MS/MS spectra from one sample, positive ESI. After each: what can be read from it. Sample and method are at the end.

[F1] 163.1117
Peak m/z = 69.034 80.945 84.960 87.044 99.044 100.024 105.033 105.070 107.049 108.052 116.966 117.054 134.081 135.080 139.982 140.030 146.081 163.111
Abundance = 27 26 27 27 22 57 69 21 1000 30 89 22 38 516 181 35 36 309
assignment = - - - - - - [C7H5O+ loss of C4H10] - [C7H7O+ loss of C4H8] - - - - [C9H11O+ loss of C2H4] - - - [C11H15O+ precursor]
-> Ion formula C11H15O+; adduct and structure open. Eluted at 3.1 min.

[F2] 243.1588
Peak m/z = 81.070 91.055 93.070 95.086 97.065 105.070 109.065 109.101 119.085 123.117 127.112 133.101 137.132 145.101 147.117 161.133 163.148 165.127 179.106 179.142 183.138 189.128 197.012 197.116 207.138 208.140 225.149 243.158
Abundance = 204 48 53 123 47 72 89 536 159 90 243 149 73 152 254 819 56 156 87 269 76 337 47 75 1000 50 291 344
assignment = [C6H9+] [C7H7+] [C7H9+] [C7H11+] [C6H9O+] [C8H9+] [C7H9O+] [C8H13+] [C9H11+] [C9H15+] [C8H15O+] [C10H13+] [C10H17+] [C11H13+ loss of C2H10O4] [C11H15+ loss of C2H8O4] [C12H17+ loss of CH6O4] [C12H19+ loss of CH4O4] [C11H17O+ loss of C2H6O3] [C11H15O2+ loss of C2H8O2] [C12H19O+ loss of CH2O2 + H2O] [C11H19O2+ loss of C2H4O2] [C13H17O+ loss of 3 H2O] - [C11H17O3+ loss of C2H6O] [C13H19O2+ loss of 2 H2O] - [C13H21O3+ loss of H2O] [C13H23O4+ precursor]
-> Ion C13H23O4+, likely [M+H]+ of C13H22O4; structure open. Eluted at 3.1 min.

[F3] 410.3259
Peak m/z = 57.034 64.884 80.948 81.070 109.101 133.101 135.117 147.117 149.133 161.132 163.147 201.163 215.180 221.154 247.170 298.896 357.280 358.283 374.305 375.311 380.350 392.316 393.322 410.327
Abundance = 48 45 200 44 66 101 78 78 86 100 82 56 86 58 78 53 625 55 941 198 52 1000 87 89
assignment = [C3H5O+] - - [C6H9+] [C8H13+] [C10H13+] [C10H15+] [C11H15+] [C11H17+] [C12H17+] [C12H19+] - [C16H23+] [C14H21O2+] - - [C24H37O2+ loss of 2 H2O + NH3] - [C24H40NO2+ loss of 2 H2O] - - [C24H42NO3+ loss of H2O] - [C24H44NO4+ precursor]
-> Ion formula C24H44NO4+; adduct and structure open. Eluted at 3.2 min.

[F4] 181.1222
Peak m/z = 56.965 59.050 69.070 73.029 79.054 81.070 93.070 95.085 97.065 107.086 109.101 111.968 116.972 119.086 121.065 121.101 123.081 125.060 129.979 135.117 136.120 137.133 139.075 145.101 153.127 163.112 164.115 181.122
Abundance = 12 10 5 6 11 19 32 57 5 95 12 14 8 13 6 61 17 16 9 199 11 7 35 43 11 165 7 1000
assignment = - [C3H7O+] [C5H9+] - - [C6H9+] [C7H9+ loss of C4H8O2] [C7H11+ loss of C4H6O2] - [C8H11+ loss of C3H6O2] [C8H13+ loss of C3H4O2] - - [C9H11+ loss of C2H6O2] - [C9H13+ loss of C2H4O2] [C8H11O+ loss of C3H6O] [C7H9O2+ loss of C4H8] - [C10H15+ loss of CH2O2] - [C10H17+ loss of CO2] [C8H11O2+ loss of C3H6] [C11H13+ loss of 2 H2O] [C10H17O+ loss of CO] [C11H15O+ loss of H2O] - [C11H17O2+ precursor]
-> C11H16O2, seen as [M+H]+. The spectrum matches Dihydroactinidiolide, C12=CC(=O)OC1(C)CCCC2(C)C (MSI level 2). Eluted at 3.2 min.

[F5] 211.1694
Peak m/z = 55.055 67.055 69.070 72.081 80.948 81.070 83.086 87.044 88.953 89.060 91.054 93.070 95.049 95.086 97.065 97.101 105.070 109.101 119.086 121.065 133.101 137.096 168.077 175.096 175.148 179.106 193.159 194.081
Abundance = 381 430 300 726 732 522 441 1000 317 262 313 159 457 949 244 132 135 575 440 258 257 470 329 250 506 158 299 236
assignment = [C4H7+] [C5H7+] [C5H9+] - - [C6H9+] [C6H11+] [C4H7O2+] - - [C7H7+] [C7H9+] [C6H7O+] [C7H11+] [C6H9O+] [C7H13+] [C8H9+] [C8H13+] - - [C10H13+ loss of C3H10O2] [C9H13O+ loss of C4H10O] - - [C13H19+ loss of 2 H2O] - [C13H21O+ loss of H2O] -
-> Ion formula C13H23O2+; adduct and structure open. Eluted at 3.3 min.

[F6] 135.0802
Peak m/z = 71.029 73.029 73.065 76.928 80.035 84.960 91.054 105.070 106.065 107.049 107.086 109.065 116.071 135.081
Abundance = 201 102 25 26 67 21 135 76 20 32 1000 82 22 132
assignment = - - - - - - [C7H7+ loss of C2H4O] [C8H9+ loss of CH2O] - - [C8H11+ loss of CO] [C7H9O+ loss of C2H2] - [C9H11O+ precursor]
-> Ion C9H11O+, likely [M+H]+ of C9H10O; structure open. Eluted at 3.3 min.
Structure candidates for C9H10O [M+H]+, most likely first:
- 2,4-Dimethylbenzaldehyde, Cc1ccc(C=O)c(C)c1 0.11
- 3,4-Dimethylbenzaldehyde, Cc1ccc(C=O)cc1C 0.09
- 3,5-Dimethylbenzaldehyde, Cc1cc(C)cc(C=O)c1 0.05
- 2,3-Dimethylbenzaldehyde, Cc1cccc(C=O)c1C 0.04
- other 0.71

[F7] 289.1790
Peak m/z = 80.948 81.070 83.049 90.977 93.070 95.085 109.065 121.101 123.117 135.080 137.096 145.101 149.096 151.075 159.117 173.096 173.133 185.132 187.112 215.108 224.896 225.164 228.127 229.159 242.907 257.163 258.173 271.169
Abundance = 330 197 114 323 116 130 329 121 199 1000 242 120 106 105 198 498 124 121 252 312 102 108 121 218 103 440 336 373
assignment = - [C6H9+] [C5H7O+] - [C7H9+] [C7H11+] [C7H9O+] [C9H13+] [C9H15+] [C9H11O+] [C9H13O+] [C11H13+] [C10H13O+] [C9H11O2+] [C12H15+] [C12H13O+] [C13H17+] [C14H17+] [C13H15O+] [C14H15O2+ loss of C4H10O] - [C17H21+ loss of CH2O2 + H2O] - [C16H21O+ loss of C2H4O2] - - - [C18H23O2+ loss of H2O]
-> Ion formula C18H25O3+; adduct and structure open. Eluted at 3.4 min.

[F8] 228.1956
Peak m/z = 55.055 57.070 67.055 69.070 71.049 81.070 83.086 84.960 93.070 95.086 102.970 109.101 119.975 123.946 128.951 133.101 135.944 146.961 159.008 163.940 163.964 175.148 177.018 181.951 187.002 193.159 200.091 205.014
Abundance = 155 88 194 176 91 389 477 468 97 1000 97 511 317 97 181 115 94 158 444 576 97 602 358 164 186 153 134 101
assignment = [C4H7+] [C4H9+] [C5H7+] [C5H9+] [C4H7O+] [C6H9+] [C6H11+] - [C7H9+] [C7H11+] - [C8H13+] - - - [C10H13+ loss of C3H13NO2] - - - - - [C13H19+ loss of 2 H2O + NH3] - - - [C13H21O+ loss of H2O + NH3] - -
-> Ion formula C13H26NO2+; adduct and structure open. Eluted at 3.4 min.

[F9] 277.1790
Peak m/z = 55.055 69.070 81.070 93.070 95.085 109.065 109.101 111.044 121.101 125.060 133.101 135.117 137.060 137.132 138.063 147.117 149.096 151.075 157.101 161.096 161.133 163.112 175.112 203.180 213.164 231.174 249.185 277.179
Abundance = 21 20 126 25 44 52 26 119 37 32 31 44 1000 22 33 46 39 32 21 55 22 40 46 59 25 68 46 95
assignment = - - [C6H9+] - [C7H11+] [C7H9O+] - [C6H7O2+] - - - [C10H15+] [C8H9O2+] - - [C11H15+] - - - [C11H13O+] - - [C12H15O+] [C15H23+ loss of C2H2O3] - [C16H23O+ loss of CH2O2] [C16H25O2+ loss of CO] [C17H25O3+ precursor]
-> Ion formula C17H25O3+; adduct and structure open. Eluted at 3.5 min.

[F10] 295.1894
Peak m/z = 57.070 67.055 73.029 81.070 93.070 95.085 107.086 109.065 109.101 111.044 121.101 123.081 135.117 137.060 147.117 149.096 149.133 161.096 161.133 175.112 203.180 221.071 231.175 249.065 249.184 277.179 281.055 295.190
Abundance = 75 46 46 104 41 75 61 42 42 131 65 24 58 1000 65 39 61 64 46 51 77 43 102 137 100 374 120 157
assignment = [C4H9+] [C5H7+] [C3H5O2+] [C6H9+] [C7H9+] [C7H11+] [C8H11+] [C7H9O+] [C8H13+] [C6H7O2+] [C9H13+] - [C10H15+] [C8H9O2+] [C11H15+] - [C11H17+] [C11H13O+] [C12H17+] [C12H15O+] [C15H23+ loss of C2H4O4] - [C16H23O+ loss of CH2O2 + H2O] - [C16H25O2+ loss of CH2O2] [C17H25O3+ loss of H2O] - [C17H27O4+ precursor]
-> Ion formula C17H27O4+; adduct and structure open. Eluted at 3.5 min.

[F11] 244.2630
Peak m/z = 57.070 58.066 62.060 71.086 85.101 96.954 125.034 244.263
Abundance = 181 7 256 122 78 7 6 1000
assignment = [C4H9+] - [C2H8NO+] [C5H11+] [C6H13+] - - [C15H34NO+ precursor]
-> Ion formula C15H34NO+; adduct and structure open. Eluted at 3.5 min.

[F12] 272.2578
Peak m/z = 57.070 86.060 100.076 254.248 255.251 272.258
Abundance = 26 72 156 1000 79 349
assignment = - [C4H8NO+] [C5H10NO+] [C16H32NO+ loss of H2O] - [C16H34NO2+ precursor]
-> Ion C16H34NO2+, likely [M+H]+ of C16H33NO2; structure open. Eluted at 3.5 min.
Structure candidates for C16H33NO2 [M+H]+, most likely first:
- CCCCCCCCCCCCN1CCOC(O)C1 (in silico) 0.11
- other 0.89

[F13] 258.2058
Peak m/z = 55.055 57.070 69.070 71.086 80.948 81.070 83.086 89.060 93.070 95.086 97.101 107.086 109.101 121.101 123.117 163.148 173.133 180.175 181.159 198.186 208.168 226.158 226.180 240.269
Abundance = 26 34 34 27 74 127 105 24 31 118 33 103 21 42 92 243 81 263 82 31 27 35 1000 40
assignment = - - - - - [C6H9+] [C6H11+] - - [C7H11+] - [C8H11+] - [C9H13+] [C9H15+] [C12H19+ loss of C2H9NO3] [C13H17+ loss of CH11NO3] [C12H22N+ loss of C2H6O3] [C12H21O+ loss of C2H7NO2] - - - [C13H24NO2+ loss of CH4O] -
-> Ion C14H28NO3+, likely [M+H]+ of C14H27NO3; structure open. Eluted at 3.6 min.
Structure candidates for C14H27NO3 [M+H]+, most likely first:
- COC(=O)CCCCCCCCCCCC(N)=O (in silico) 0.09
- 14-amino-14-oxotetradecanoic acid, NC(=O)CCCCCCCCCCCCC(=O)O (in silico) 0.03
- other 0.88

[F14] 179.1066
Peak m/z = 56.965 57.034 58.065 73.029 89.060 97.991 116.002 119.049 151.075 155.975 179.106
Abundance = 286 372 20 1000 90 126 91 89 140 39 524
assignment = - [C3H5O+] - [C3H5O2+] - - - [C8H7O+ loss of C3H8O] [C9H11O2+ loss of C2H4] - [C11H15O2+ precursor]
-> Ion formula C11H15O2+; adduct and structure open. Possibly formed in the source. Eluted at 3.6 min.

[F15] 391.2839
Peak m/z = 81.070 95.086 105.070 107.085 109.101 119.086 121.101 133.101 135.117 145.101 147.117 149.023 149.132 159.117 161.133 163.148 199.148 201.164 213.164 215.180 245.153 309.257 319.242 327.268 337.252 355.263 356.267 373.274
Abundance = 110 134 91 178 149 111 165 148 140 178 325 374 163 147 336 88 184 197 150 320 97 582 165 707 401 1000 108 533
assignment = - [C7H11+] [C8H9+] [C8H11+] [C8H13+] [C9H11+] [C9H13+] [C10H13+] [C10H15+] [C11H13+] [C11H15+] - [C11H17+] [C12H15+] [C12H17+] [C12H19+] [C15H19+] [C15H21+] [C16H21+] [C16H23+] [C16H21O2+] [C23H33+ loss of CH6O4] [C24H31+ loss of H8O4] [C23H35O+ loss of CH2O2 + H2O] [C24H33O+ loss of 3 H2O] [C24H35O2+ loss of 2 H2O] - [C24H37O3+ loss of H2O]
-> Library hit: 12-Ketolithocholic acid; C24H38O4; [M+H]+; CC(CCC(=O)O)C1CCC2C3CCC4CC(O)CCC4(C)C3CC(=O)C12C. Eluted at 3.6 min.

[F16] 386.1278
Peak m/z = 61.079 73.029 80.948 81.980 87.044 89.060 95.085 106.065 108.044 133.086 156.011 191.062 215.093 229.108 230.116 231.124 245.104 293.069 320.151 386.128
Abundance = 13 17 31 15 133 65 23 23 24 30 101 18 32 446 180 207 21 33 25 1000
assignment = - - - - [C4H7O2+] - [C7H11+] [C7H8N+] [C6H6NO+] - [C6H6NO2S+] - [C11H11N4O+] [C12H13N4O+] [C12H14N4O+•] [C12H15N4O+] [C12H13N4O2+] [C12H13N4O3S+ loss of C6H7N] [C18H18N5O+ loss of H2O2S] [C18H20N5O3S+ precursor]
-> Ion C18H20N5O3S+, likely [M+H]+ of C18H19N5O3S; structure open. Eluted at 3.6 min.

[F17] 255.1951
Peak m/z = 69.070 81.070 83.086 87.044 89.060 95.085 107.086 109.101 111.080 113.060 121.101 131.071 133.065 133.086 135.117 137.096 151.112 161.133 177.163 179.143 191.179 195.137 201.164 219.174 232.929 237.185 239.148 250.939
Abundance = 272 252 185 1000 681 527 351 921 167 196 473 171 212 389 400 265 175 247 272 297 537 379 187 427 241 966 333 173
assignment = [C5H9+] [C6H9+] [C6H11+] [C4H7O2+] - [C7H11+] [C8H11+] [C8H13+] [C7H11O+] [C6H9O2+] [C9H13+] [C6H11O3+] [C9H9O+] - [C10H15+] [C9H13O+] [C10H15O+] [C12H17+ loss of C3H10O3] [C13H21+ loss of C2H6O3] [C12H19O+ loss of C3H8O2] [C14H23+ loss of CH2O2 + H2O] [C12H19O2+ loss of C3H8O] [C15H21+ loss of 3 H2O] [C15H23O+ loss of 2 H2O] - [C15H25O2+ loss of H2O] - -
-> Ion formula C15H27O3+; adduct and structure open. Eluted at 3.6 min.

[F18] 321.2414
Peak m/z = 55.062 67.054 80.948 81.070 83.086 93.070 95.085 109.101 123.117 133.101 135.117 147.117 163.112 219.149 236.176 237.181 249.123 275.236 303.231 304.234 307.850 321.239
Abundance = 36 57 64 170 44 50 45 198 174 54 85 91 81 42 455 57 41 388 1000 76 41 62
assignment = - [C5H7+] - [C6H9+] [C6H11+] [C7H9+] [C7H11+] [C8H13+] [C9H15+] [C10H13+] [C10H15+] [C11H15+] [C11H15O+] - - - - [C19H31O+ loss of CH2O2] [C20H31O2+ loss of H2O] - - [C20H33O3+ precursor]
-> Ion C20H33O3+, likely [M+H]+ of C20H32O3; structure open. Eluted at 3.7 min.
Structure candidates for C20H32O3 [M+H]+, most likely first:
- 6-Oxocativic acid, CC1=CC(=O)C2C(C)(C)CCCC2(C)C1CCC(C)CC(=O)O 0.18
- CC1(C(=O)O)CCCC2(C)C3CCC4CC3(CCC12)CC4CO 0.14
- CC1=C(CCC(C)CC(=O)O)C2(C)CCCC(C)(C)C2CC1=O 0.08
- CC1(O)CC23CCC4C(C)(C(=O)O)CCCC4(C)C2CCC1C3 0.08
- 12,15-Epoxy-13,14-dimethyloctadeca-12,14,16-trienoic acid, CC=Cc1oc(CCCCCCCCCCC(=O)O)c(C)c1C 0.06
- other 0.46

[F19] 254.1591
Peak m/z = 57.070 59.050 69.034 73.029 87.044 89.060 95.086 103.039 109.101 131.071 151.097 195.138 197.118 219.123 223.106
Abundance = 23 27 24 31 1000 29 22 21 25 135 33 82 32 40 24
assignment = - - - - [C4H7O2+] - - - - [C6H11O3+] - - - - -
-> Ion C10H24NO6+, likely [M+NH4]+ of C10H20O6; structure open. Eluted at 3.8 min.
Structure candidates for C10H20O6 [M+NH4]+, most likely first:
- O=CCOCCOCCOCCOCCO 0.07
- 2-[2-[2-(2-hydroxyethoxy)ethoxy]ethoxy]ethyl acetate, CC(=O)OCCOCCOCCOCCO (in silico) 0.03
- other 0.90

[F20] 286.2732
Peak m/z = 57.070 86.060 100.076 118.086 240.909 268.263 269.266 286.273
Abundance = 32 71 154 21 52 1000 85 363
assignment = - [C4H8NO+] [C5H10NO+] - - [C17H34NO+ loss of H2O] - [C17H36NO2+ precursor]
-> Ion C17H36NO2+, likely [M+H]+ of C17H35NO2; structure open. Eluted at 3.8 min.

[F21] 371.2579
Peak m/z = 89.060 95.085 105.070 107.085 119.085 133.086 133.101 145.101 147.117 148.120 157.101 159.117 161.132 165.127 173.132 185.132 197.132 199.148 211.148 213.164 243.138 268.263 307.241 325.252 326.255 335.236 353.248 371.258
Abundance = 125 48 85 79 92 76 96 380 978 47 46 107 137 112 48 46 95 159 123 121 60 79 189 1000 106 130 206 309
assignment = - [C7H11+] [C8H9+] [C8H11+] [C9H11+] - [C10H13+] [C11H13+] [C11H15+] - [C12H13+] [C12H15+] [C12H17+] [C11H17O+] [C13H17+] [C14H17+] [C15H17+] [C15H19+] [C16H19+] [C16H21+] [C16H19O2+] - [C23H31+ loss of CH2O2 + H2O] [C23H33O+ loss of CH2O2] - [C24H31O+ loss of 2 H2O] [C24H33O2+ loss of H2O] [C24H35O3+ precursor]
-> Ion formula C24H35O3+; adduct and structure open. Likely class: Steroids and steroid derivatives. Eluted at 3.8 min.

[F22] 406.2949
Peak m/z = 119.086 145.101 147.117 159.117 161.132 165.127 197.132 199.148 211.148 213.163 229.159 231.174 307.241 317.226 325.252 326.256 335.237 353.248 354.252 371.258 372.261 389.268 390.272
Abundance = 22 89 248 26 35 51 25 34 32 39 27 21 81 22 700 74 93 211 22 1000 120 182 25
assignment = - [C11H13+] [C11H15+] - - [C11H17O+] - - - - - - [C23H31+ loss of CH9NO4] - [C23H33O+ loss of CH7NO3] - [C24H31O+ loss of H9NO3] [C24H33O2+ loss of 2 H2O + NH3] - [C24H35O3+ loss of H2O + NH3] - [C24H37O4+ loss of NH3] -
-> Ion formula C24H40NO4+; adduct and structure open. Eluted at 3.8 min.

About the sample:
Source given for the study: environmental samples
MS platform: Q Exactive
Preparation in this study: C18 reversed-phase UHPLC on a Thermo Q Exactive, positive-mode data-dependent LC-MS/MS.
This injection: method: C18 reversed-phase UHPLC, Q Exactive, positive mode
Data set: EMP 500 Metabolomics
Keywords: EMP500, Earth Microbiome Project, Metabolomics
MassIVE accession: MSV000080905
